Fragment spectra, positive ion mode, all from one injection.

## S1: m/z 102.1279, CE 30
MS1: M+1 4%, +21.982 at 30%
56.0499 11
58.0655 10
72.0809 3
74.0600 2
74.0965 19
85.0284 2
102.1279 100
Likely formula C6H15N ([M+H]+, ion C6H16N+). Likely class: Organonitrogen compounds. Elutes at 882 s.
Candidates for C6H15N [M+H]+, with the chance of each: Triethylamine, CCN(CC)CC (0.45) | something else (0.55)
Peak assignments: m/z 102.1279 precursor | m/z 74.0965 C4H12N+ (loss of C2H4) | m/z 72.0809 C4H10N+ (loss of C2H6) | m/z 58.0655 C3H8N+ (loss of C3H8)

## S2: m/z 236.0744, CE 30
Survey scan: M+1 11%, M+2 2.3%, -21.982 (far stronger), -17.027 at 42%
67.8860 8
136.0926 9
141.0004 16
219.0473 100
The ion is C12H14NO2S+. Elutes at 883 s.
Peak assignments: m/z 219.0473 C12H11O2S+ (loss of NH3) | m/z 141.0004 C6H5O2S+ (loss of C6H9N)

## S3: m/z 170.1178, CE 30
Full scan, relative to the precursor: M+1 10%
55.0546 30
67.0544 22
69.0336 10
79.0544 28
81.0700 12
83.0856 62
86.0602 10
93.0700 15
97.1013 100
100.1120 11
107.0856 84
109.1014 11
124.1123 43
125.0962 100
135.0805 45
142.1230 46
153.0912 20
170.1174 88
The ion is C9H16NO2+. Elutes at 884 s.
Peak assignments: m/z 170.1174 precursor | m/z 153.0912 C9H13O2+ (loss of NH3) | m/z 142.1230 C8H16NO+ (loss of CO) | m/z 135.0805 C9H11O+ (loss of H2O + NH3) | m/z 125.0962 C8H13O+ (loss of CH3NO) | m/z 124.1123 C8H14N+ (loss of CH2O2) | m/z 109.1014 C8H13+ (loss of CH3NO2) | m/z 107.0856 C8H11+ (loss of CH5NO2) | m/z 100.1120 C6H14N+ (loss of C3H2O2) | m/z 97.1013 C7H13+ (loss of C2H3NO2) | m/z 93.0700 C7H9+ (loss of C2H7NO2) | m/z 86.0602 C4H8NO+ (loss of C5H8O) | m/z 83.0856 C6H11+ (loss of C3H5NO2) | m/z 81.0700 C6H9+ (loss of C3H7NO2) | m/z 79.0544 C6H7+ (loss of C3H9NO2) | m/z 69.0336 C4H5O+ | m/z 67.0544 C5H7+ | m/z 55.0546 C4H7+

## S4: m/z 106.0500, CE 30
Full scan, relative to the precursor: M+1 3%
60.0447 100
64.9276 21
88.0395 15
The ion is C3H8NO3+. Likely class: Carboxylic acids and derivatives. Elutes at 884 s.
Peak assignments: m/z 88.0395 C3H6NO2+ (loss of H2O) | m/z 60.0447 C2H6NO+ (loss of CH2O2)

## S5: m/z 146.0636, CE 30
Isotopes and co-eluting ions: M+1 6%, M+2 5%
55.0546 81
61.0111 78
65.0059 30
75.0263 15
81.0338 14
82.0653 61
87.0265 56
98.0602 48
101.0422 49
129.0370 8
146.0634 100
The ion is C6H12NOS+. Likely class: Sulfoxides. Elutes at 885 s.
Peak assignments: m/z 146.0634 precursor | m/z 129.0370 C6H9OS+ (loss of NH3) | m/z 101.0422 C5H9S+ (loss of CH3NO) | m/z 98.0602 C5H8NO+ (loss of CH4S) | m/z 87.0265 C4H7S+ (loss of C2H5NO) | m/z 82.0653 C5H8N+ (loss of CH4OS) | m/z 81.0338 C5H5O+ (loss of CH7NS) | m/z 75.0263 C3H7S+ (loss of C3H5NO) | m/z 65.0059 CH5OS+ (loss of C5H7N) | m/z 61.0111 C2H5S+ (loss of C4H7NO) | m/z 55.0546 C4H7+ (loss of C2H5NOS)

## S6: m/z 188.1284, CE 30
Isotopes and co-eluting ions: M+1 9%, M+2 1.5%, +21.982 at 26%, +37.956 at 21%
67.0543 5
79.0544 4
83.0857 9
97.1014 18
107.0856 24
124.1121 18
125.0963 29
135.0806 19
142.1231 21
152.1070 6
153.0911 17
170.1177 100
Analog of Azelaic acid (O=C(O)CCCCCCCC(=O)O); mass difference -0.9840, +HN -O. 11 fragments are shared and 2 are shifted. Formula C9H17NO3, [M+H]+. The scaffold is a hypothesis. Elutes at 885 s.
Peak assignments: m/z 170.1177 C9H16NO2+ (loss of H2O) | m/z 153.0911 C9H13O2+ (loss of H2O + NH3) | m/z 152.1070 C9H14NO+ (loss of 2 H2O) | m/z 142.1231 C8H16NO+ (loss of CH2O2) | m/z 135.0806 C9H11O+ (loss of 2 H2O + NH3) | m/z 125.0963 C8H13O+ (loss of CH5NO2) | m/z 124.1121 C8H14N+ (loss of CH2O2 + H2O) | m/z 107.0856 C8H11+ (loss of CH7NO3) | m/z 97.1014 C7H13+ (loss of C2H5NO3) | m/z 83.0857 C6H11+ | m/z 79.0544 C6H7+ | m/z 67.0543 C5H7+

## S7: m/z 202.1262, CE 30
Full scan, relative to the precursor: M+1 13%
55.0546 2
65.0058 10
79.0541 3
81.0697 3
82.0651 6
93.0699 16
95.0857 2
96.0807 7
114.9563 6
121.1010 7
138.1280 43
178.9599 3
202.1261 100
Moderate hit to 9-methanesulfinylnonanenitrile, CS(=O)CCCCCCCCC#N; C10H19NOS as [M+H]+. The formula is firmer than the structure. Class: Organosulfur compounds > Sulfoxides. Elutes at 886 s.
Peak assignments: m/z 202.1261 precursor | m/z 138.1280 C9H16N+ (loss of CH4OS) | m/z 121.1010 C9H13+ (loss of CH7NOS) | m/z 96.0807 C6H10N+ | m/z 95.0857 C7H11+ | m/z 93.0699 C7H9+ | m/z 82.0651 C5H8N+ | m/z 81.0697 C6H9+ | m/z 79.0541 C6H7+

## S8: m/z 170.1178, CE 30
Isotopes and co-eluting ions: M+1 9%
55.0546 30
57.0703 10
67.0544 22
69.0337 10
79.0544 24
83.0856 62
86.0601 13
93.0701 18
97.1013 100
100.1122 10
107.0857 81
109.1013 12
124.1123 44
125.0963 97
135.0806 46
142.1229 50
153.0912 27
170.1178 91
The ion is C9H16NO2+. Elutes at 887 s.
Peak assignments: m/z 170.1178 precursor | m/z 153.0912 C9H13O2+ (loss of NH3) | m/z 142.1229 C8H16NO+ (loss of CO) | m/z 135.0806 C9H11O+ (loss of H2O + NH3) | m/z 125.0963 C8H13O+ (loss of CH3NO) | m/z 124.1123 C8H14N+ (loss of CH2O2) | m/z 109.1013 C8H13+ (loss of CH3NO2) | m/z 107.0857 C8H11+ (loss of CH5NO2) | m/z 100.1122 C6H14N+ (loss of C3H2O2) | m/z 97.1013 C7H13+ (loss of C2H3NO2) | m/z 93.0701 C7H9+ (loss of C2H7NO2) | m/z 86.0601 C4H8NO+ (loss of C5H8O) | m/z 83.0856 C6H11+ (loss of C3H5NO2) | m/z 79.0544 C6H7+ (loss of C3H9NO2) | m/z 69.0337 C4H5O+ | m/z 67.0544 C5H7+ | m/z 57.0703 C4H9+ | m/z 55.0546 C4H7+

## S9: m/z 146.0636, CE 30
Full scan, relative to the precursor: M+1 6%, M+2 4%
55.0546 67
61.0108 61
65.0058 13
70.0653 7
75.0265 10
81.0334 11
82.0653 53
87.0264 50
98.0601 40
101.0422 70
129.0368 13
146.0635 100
The ion is C6H12NOS+. Likely class: Sulfoxides. Elutes at 888 s.
Peak assignments: m/z 146.0635 precursor | m/z 129.0368 C6H9OS+ (loss of NH3) | m/z 101.0422 C5H9S+ (loss of CH3NO) | m/z 98.0601 C5H8NO+ (loss of CH4S) | m/z 87.0264 C4H7S+ (loss of C2H5NO) | m/z 82.0653 C5H8N+ (loss of CH4OS) | m/z 81.0334 C5H5O+ (loss of CH7NS) | m/z 75.0265 C3H7S+ (loss of C3H5NO) | m/z 70.0653 C4H8N+ (loss of C2H4OS) | m/z 65.0058 CH5OS+ (loss of C5H7N) | m/z 61.0108 C2H5S+ (loss of C4H7NO) | m/z 55.0546 C4H7+ (loss of C2H5NOS)

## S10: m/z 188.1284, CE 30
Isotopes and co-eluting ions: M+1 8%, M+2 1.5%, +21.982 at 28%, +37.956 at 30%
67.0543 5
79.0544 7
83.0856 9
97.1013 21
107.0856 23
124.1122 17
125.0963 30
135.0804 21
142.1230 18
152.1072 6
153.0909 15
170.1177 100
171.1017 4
The ion is C9H18NO3+. Likely class: Fatty Acyls. Elutes at 888 s.
Peak assignments: m/z 171.1017 C9H15O3+ (loss of NH3) | m/z 170.1177 C9H16NO2+ (loss of H2O) | m/z 153.0909 C9H13O2+ (loss of H2O + NH3) | m/z 152.1072 C9H14NO+ (loss of 2 H2O) | m/z 142.1230 C8H16NO+ (loss of CH2O2) | m/z 135.0804 C9H11O+ (loss of 2 H2O + NH3) | m/z 125.0963 C8H13O+ (loss of CH5NO2) | m/z 124.1122 C8H14N+ (loss of CH2O2 + H2O) | m/z 107.0856 C8H11+ (loss of CH7NO3) | m/z 97.1013 C7H13+ (loss of C2H5NO3) | m/z 83.0856 C6H11+ | m/z 79.0544 C6H7+ | m/z 67.0543 C5H7+

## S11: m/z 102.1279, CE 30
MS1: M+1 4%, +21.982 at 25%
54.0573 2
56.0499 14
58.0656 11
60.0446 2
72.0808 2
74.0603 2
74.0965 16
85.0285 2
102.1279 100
Likely formula C6H15N ([M+H]+, ion C6H16N+). Likely class: Organonitrogen compounds. Elutes at 888 s.
Candidates for C6H15N [M+H]+, with the chance of each: Triethylamine, CCN(CC)CC (0.44) | something else (0.56)
Peak assignments: m/z 102.1279 precursor | m/z 74.0965 C4H12N+ (loss of C2H4) | m/z 72.0808 C4H10N+ (loss of C2H6) | m/z 58.0656 C3H8N+ (loss of C3H8)

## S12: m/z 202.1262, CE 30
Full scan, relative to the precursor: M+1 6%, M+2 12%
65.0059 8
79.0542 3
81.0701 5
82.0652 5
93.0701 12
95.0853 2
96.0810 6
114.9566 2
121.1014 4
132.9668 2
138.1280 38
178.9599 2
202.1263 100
Tentative: 9-methanesulfinylnonanenitrile (C10H19NOS, [M+H]+), CS(=O)CCCCCCCCC#N, or a close isomer. (Organosulfur compounds > Sulfoxides). Elutes at 889 s.
Peak assignments: m/z 202.1263 precursor | m/z 138.1280 C9H16N+ (loss of CH4OS) | m/z 121.1014 C9H13+ (loss of CH7NOS) | m/z 96.0810 C6H10N+ | m/z 95.0853 C7H11+ | m/z 93.0701 C7H9+ | m/z 82.0652 C5H8N+ | m/z 81.0701 C6H9+ | m/z 79.0542 C6H7+

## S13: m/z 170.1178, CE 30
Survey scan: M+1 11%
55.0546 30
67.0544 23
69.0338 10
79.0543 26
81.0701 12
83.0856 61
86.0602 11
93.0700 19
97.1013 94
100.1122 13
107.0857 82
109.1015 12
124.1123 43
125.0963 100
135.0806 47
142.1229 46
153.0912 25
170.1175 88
The ion is C9H16NO2+. Elutes at 891 s.
Peak assignments: m/z 170.1175 precursor | m/z 153.0912 C9H13O2+ (loss of NH3) | m/z 142.1229 C8H16NO+ (loss of CO) | m/z 135.0806 C9H11O+ (loss of H2O + NH3) | m/z 125.0963 C8H13O+ (loss of CH3NO) | m/z 124.1123 C8H14N+ (loss of CH2O2) | m/z 109.1015 C8H13+ (loss of CH3NO2) | m/z 107.0857 C8H11+ (loss of CH5NO2) | m/z 100.1122 C6H14N+ (loss of C3H2O2) | m/z 97.1013 C7H13+ (loss of C2H3NO2) | m/z 93.0700 C7H9+ (loss of C2H7NO2) | m/z 86.0602 C4H8NO+ (loss of C5H8O) | m/z 83.0856 C6H11+ (loss of C3H5NO2) | m/z 81.0701 C6H9+ (loss of C3H7NO2) | m/z 79.0543 C6H7+ (loss of C3H9NO2) | m/z 69.0338 C4H5O+ | m/z 67.0544 C5H7+ | m/z 55.0546 C4H7+

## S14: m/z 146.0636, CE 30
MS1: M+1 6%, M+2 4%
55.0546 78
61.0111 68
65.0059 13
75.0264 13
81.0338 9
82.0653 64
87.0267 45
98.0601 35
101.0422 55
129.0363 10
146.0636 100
The ion is C6H12NOS+. Likely class: Sulfoxides. Elutes at 891 s.
Peak assignments: m/z 146.0636 precursor | m/z 129.0363 C6H9OS+ (loss of NH3) | m/z 101.0422 C5H9S+ (loss of CH3NO) | m/z 98.0601 C5H8NO+ (loss of CH4S) | m/z 87.0267 C4H7S+ (loss of C2H5NO) | m/z 82.0653 C5H8N+ (loss of CH4OS) | m/z 81.0338 C5H5O+ (loss of CH7NS) | m/z 75.0264 C3H7S+ (loss of C3H5NO) | m/z 65.0059 CH5OS+ (loss of C5H7N) | m/z 61.0111 C2H5S+ (loss of C4H7NO) | m/z 55.0546 C4H7+ (loss of C2H5NOS)

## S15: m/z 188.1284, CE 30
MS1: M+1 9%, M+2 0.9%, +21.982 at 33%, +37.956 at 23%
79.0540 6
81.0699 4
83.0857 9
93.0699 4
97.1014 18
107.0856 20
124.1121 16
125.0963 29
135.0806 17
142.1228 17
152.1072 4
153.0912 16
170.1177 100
The ion is C9H18NO3+. Likely class: Fatty Acyls. Elutes at 891 s.
Peak assignments: m/z 170.1177 C9H16NO2+ (loss of H2O) | m/z 153.0912 C9H13O2+ (loss of H2O + NH3) | m/z 152.1072 C9H14NO+ (loss of 2 H2O) | m/z 142.1228 C8H16NO+ (loss of CH2O2) | m/z 135.0806 C9H11O+ (loss of 2 H2O + NH3) | m/z 125.0963 C8H13O+ (loss of CH5NO2) | m/z 124.1121 C8H14N+ (loss of CH2O2 + H2O) | m/z 107.0856 C8H11+ (loss of CH7NO3) | m/z 97.1014 C7H13+ (loss of C2H5NO3) | m/z 93.0699 C7H9+ (loss of C2H9NO3) | m/z 83.0857 C6H11+ | m/z 81.0699 C6H9+ | m/z 79.0540 C6H7+

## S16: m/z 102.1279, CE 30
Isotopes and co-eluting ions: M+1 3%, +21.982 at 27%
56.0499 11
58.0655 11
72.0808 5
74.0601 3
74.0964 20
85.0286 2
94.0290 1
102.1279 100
Likely formula C6H15N ([M+H]+, ion C6H16N+). Likely class: Organonitrogen compounds. Elutes at 892 s.
Candidates for C6H15N [M+H]+, with the chance of each: Triethylamine, CCN(CC)CC (0.45) | something else (0.55)
Peak assignments: m/z 102.1279 precursor | m/z 74.0964 C4H12N+ (loss of C2H4) | m/z 72.0808 C4H10N+ (loss of C2H6) | m/z 58.0655 C3H8N+ (loss of C3H8)

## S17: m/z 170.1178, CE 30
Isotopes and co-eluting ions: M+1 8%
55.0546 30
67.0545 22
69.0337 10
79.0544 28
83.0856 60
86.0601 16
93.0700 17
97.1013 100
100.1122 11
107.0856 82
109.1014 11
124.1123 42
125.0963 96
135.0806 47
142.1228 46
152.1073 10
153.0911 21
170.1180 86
The ion is C9H16NO2+. Elutes at 894 s.
Peak assignments: m/z 170.1180 precursor | m/z 153.0911 C9H13O2+ (loss of NH3) | m/z 152.1073 C9H14NO+ (loss of H2O) | m/z 142.1228 C8H16NO+ (loss of CO) | m/z 135.0806 C9H11O+ (loss of H2O + NH3) | m/z 125.0963 C8H13O+ (loss of CH3NO) | m/z 124.1123 C8H14N+ (loss of CH2O2) | m/z 109.1014 C8H13+ (loss of CH3NO2) | m/z 107.0856 C8H11+ (loss of CH5NO2) | m/z 100.1122 C6H14N+ (loss of C3H2O2) | m/z 97.1013 C7H13+ (loss of C2H3NO2) | m/z 93.0700 C7H9+ (loss of C2H7NO2) | m/z 86.0601 C4H8NO+ (loss of C5H8O) | m/z 83.0856 C6H11+ (loss of C3H5NO2) | m/z 79.0544 C6H7+ (loss of C3H9NO2) | m/z 69.0337 C4H5O+ | m/z 67.0545 C5H7+ | m/z 55.0546 C4H7+

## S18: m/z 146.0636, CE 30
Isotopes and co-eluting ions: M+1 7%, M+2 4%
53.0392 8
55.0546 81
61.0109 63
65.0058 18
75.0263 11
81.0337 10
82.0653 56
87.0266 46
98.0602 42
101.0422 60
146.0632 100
The ion is C6H12NOS+. Likely class: Sulfoxides. Elutes at 894 s.
Peak assignments: m/z 146.0632 precursor | m/z 101.0422 C5H9S+ (loss of CH3NO) | m/z 98.0602 C5H8NO+ (loss of CH4S) | m/z 87.0266 C4H7S+ (loss of C2H5NO) | m/z 82.0653 C5H8N+ (loss of CH4OS) | m/z 81.0337 C5H5O+ (loss of CH7NS) | m/z 75.0263 C3H7S+ (loss of C3H5NO) | m/z 65.0058 CH5OS+ (loss of C5H7N) | m/z 61.0109 C2H5S+ (loss of C4H7NO) | m/z 55.0546 C4H7+ (loss of C2H5NOS) | m/z 53.0392 C4H5+ (loss of C2H7NOS)

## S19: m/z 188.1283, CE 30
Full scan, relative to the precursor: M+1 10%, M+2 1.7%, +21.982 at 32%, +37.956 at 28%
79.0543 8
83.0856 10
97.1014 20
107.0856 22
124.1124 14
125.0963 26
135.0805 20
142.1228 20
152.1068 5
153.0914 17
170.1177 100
Likely formula C9H17NO3 ([M+H]+, ion C9H18NO3+). Likely class: Fatty Acyls. Elutes at 895 s.
Candidates for C9H17NO3 [M+H]+, with the chance of each: 9-amino-9-oxononanoic acid, NC(=O)CCCCCCCC(=O)O (0.33) | 8-amino-7-oxononanoic acid, CC(N)C(=O)CCCCCC(=O)O (0.07) | 8-amino-2-methyl-8-oxooctanoic acid, CC(CCCCCC(N)=O)C(=O)O (0.05) | something else (0.55)
Peak assignments: m/z 170.1177 C9H16NO2+ (loss of H2O) | m/z 153.0914 C9H13O2+ (loss of H2O + NH3) | m/z 152.1068 C9H14NO+ (loss of 2 H2O) | m/z 142.1228 C8H16NO+ (loss of CH2O2) | m/z 135.0805 C9H11O+ (loss of 2 H2O + NH3) | m/z 125.0963 C8H13O+ (loss of CH5NO2) | m/z 124.1124 C8H14N+ (loss of CH2O2 + H2O) | m/z 107.0856 C8H11+ (loss of CH7NO3) | m/z 97.1014 C7H13+ (loss of C2H5NO3) | m/z 83.0856 C6H11+ | m/z 79.0543 C6H7+

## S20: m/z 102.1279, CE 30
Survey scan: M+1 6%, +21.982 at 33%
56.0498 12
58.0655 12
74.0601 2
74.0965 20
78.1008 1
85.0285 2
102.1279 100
Likely formula C6H15N ([M+H]+, ion C6H16N+). Likely class: Organonitrogen compounds. Elutes at 895 s.
Candidates for C6H15N [M+H]+, with the chance of each: Triethylamine, CCN(CC)CC (0.44) | something else (0.56)
Peak assignments: m/z 102.1279 precursor | m/z 74.0965 C4H12N+ (loss of C2H4) | m/z 58.0655 C3H8N+ (loss of C3H8)

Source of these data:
Source: Arabidopsis thaliana
Instrument: Thermo Q Exactive HF hybrid Orbitrap
Material: plant tissue
Method: HILIC amide, positive mode
Study: Arabidopsis Nit1 knockout metabolomics
